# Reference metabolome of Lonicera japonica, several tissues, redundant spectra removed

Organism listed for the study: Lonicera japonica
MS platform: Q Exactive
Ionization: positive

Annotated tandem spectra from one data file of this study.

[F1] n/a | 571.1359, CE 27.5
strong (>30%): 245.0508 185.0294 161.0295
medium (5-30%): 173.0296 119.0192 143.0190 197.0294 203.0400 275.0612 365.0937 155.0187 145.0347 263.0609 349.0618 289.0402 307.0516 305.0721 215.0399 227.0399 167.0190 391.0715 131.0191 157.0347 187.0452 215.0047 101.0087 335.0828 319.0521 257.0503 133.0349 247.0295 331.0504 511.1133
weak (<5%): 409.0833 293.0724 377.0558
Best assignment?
No annotation.

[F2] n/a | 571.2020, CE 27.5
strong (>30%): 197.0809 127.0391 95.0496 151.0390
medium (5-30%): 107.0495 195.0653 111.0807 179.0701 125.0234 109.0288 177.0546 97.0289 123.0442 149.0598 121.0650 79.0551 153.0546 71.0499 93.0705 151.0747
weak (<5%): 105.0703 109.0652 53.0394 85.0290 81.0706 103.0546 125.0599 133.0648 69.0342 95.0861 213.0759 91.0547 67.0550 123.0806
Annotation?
The ion is C26H35O14+. (p = 0.99).
Peak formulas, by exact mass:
  197.0809 C10H13O4+
  195.0653 C10H11O4+
  179.0701 C10H11O3+
  177.0546 C10H9O3+
  153.0546 C8H9O3+
  151.0747 C9H11O2+
  151.0390 C8H7O3+
  149.0598 C9H9O2+
  133.0648 C9H9O+
  127.0391 C6H7O3+
  125.0599 C7H9O2+
  125.0234 C6H5O3+
  123.0442 C7H7O2+
  121.0650 C8H9O+
  111.0807 C7H11O+
  109.0652 C7H9O+
  109.0288 C6H5O2+
  107.0495 C7H7O+
  105.0703 C8H9+
  103.0546 C8H7+
  97.0289 C5H5O2+
  95.0496 C6H7O+
  93.0705 C7H9+
  85.0290 C4H5O2+
  81.0706 C6H9+
  79.0551 C6H7+
  71.0499 C4H7O+
  53.0394 C4H5+

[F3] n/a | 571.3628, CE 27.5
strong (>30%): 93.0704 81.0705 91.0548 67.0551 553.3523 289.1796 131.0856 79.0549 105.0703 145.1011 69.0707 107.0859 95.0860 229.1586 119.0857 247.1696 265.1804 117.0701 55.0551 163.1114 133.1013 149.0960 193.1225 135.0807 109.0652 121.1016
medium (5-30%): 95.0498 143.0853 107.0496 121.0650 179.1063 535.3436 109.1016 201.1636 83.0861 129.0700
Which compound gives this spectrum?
The ion is C34H51O7+. (p = 1.00).
Peak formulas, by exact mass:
  553.3523 C34H49O6+
  535.3436 C34H47O5+
  289.1796 C18H25O3+
  265.1804 C16H25O3+
  247.1696 C16H23O2+
  229.1586 C16H21O+
  201.1636 C15H21+
  193.1225 C12H17O2+
  179.1063 C11H15O2+
  163.1114 C11H15O+
  149.0960 C10H13O+
  145.1011 C11H13+
  143.0853 C11H11+
  135.0807 C9H11O+
  133.1013 C10H13+
  131.0856 C10H11+
  129.0700 C10H9+
  121.1016 C9H13+
  121.0650 C8H9O+
  119.0857 C9H11+
  117.0701 C9H9+
  109.1016 C8H13+
  109.0652 C7H9O+
  107.0859 C8H11+
  107.0496 C7H7O+
  105.0703 C8H9+
  95.0860 C7H11+
  95.0498 C6H7O+
  93.0704 C7H9+
  91.0548 C7H7+
  83.0861 C6H11+
  81.0705 C6H9+
  79.0549 C6H7+
  69.0707 C5H9+
  67.0551 C5H7+
  55.0551 C4H7+
